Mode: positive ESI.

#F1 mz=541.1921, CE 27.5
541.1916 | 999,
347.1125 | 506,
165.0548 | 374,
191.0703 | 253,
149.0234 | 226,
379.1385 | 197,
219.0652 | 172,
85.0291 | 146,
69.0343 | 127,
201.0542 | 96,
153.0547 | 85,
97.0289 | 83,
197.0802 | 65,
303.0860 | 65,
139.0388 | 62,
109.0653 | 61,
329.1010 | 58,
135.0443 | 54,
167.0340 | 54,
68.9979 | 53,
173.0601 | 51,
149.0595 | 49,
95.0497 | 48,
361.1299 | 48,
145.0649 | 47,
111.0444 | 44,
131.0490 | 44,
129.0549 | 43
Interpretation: Composition C25H33O13+; not identified further.

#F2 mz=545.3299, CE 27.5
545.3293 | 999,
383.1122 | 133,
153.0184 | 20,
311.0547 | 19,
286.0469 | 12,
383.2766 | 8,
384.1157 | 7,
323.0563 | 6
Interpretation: No confident match or formula.

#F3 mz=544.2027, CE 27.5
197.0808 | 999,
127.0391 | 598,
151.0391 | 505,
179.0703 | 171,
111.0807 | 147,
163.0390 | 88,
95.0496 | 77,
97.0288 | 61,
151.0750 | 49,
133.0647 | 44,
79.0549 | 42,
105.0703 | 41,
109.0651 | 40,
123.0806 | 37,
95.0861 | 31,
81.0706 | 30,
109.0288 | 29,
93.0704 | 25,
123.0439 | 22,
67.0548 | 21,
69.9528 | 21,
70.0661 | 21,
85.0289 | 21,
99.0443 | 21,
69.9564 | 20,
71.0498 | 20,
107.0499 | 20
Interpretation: Ion C24H34NO13+, likely [M+NH4]+ of C24H30O13; structure open.

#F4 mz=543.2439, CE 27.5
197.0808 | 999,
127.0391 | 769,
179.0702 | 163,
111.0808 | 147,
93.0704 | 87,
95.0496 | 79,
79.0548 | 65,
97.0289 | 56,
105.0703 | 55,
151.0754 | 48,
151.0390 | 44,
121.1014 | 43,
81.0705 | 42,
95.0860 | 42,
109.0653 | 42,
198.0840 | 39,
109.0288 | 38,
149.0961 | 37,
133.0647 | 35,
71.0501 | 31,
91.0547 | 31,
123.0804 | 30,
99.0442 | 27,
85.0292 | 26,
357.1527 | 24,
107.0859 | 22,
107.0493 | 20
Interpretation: Ion formula probably C26H39O12+.

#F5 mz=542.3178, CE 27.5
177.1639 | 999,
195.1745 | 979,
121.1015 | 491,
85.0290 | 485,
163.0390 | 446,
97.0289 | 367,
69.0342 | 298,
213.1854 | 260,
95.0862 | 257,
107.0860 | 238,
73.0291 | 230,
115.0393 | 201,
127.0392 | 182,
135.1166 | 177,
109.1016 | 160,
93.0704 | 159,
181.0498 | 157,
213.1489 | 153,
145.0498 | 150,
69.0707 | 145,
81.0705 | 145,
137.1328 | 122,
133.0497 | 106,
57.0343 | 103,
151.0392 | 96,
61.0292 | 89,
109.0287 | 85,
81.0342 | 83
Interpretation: Ion C24H48NO12+, likely [M+NH4]+ of C24H44O12; structure open.

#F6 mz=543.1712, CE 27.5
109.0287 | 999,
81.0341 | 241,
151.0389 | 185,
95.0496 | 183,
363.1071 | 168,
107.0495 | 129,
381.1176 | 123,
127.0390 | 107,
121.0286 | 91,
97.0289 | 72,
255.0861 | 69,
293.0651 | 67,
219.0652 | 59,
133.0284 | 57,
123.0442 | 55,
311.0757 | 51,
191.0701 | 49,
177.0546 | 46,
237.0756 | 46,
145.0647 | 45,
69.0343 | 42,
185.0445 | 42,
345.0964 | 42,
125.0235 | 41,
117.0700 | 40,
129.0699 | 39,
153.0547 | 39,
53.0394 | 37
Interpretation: Ion C24H31O14+, likely [M+H]+ of C24H30O14; structure open.

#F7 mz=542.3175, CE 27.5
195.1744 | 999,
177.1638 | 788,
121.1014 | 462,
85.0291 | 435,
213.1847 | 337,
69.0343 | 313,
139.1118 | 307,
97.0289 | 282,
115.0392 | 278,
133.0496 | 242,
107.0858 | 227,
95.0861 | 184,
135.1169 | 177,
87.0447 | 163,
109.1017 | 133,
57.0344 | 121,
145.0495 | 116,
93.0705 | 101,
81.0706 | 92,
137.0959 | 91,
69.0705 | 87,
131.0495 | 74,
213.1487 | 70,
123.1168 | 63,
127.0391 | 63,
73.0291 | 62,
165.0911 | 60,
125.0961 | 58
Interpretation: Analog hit: a known compound | CC(O)C=CC1C(C)CC(OC2OC(COC3OCC(O)(CO)C3O)C(O)C(O)C2O)CC1(C)C | [M+NH4]+ | delta +18.0106 | +H2O. That gives C24H48NO12+. The scaffold is a hypothesis.

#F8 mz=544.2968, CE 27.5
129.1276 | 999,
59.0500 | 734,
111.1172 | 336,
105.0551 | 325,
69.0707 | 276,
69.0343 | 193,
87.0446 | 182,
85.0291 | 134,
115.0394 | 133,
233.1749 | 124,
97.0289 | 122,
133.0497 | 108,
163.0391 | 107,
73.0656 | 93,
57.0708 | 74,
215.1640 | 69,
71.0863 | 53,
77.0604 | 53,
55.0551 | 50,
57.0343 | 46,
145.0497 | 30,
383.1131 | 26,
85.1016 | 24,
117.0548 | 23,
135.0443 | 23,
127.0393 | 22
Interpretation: Ion C23H46NO13+, likely [M+NH4]+ of C23H42O13; structure open.

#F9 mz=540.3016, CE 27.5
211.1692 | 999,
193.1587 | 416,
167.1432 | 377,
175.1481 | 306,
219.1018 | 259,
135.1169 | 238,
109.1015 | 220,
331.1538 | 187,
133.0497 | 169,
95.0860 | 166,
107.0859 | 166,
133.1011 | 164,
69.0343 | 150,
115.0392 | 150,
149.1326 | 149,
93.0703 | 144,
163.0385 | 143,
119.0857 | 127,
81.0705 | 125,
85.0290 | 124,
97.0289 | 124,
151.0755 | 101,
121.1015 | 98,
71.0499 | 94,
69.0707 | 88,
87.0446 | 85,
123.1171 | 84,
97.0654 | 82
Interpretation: Ion C24H46NO12+, likely [M+NH4]+ of C24H42O12; structure open.

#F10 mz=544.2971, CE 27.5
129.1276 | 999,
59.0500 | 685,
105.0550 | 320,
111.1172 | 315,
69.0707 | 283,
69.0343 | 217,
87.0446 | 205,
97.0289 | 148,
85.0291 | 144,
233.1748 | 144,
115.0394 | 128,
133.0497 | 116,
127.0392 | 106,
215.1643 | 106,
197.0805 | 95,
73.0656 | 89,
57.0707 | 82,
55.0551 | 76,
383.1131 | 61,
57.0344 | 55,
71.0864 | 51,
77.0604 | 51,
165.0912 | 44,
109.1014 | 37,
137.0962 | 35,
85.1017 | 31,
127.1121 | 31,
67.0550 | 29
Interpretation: Ion C23H46NO13+, likely [M+NH4]+ of C23H42O13; structure open.

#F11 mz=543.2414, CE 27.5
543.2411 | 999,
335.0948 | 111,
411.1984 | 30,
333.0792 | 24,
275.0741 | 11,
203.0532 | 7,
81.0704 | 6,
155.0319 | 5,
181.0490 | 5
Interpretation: Ion C24H40NaO12+, likely [M+Na]+ of C24H40O12; structure open.

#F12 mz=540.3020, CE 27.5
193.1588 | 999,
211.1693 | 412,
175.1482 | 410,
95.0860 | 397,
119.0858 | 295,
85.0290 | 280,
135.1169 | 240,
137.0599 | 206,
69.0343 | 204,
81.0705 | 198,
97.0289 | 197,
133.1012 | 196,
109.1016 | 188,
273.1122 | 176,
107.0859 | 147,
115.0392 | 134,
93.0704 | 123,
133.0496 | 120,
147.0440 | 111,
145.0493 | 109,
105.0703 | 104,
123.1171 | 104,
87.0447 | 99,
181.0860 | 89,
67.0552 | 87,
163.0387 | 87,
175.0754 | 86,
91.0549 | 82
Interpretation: Ion C24H46NO12+, likely [M+NH4]+ of C24H42O12; structure open.
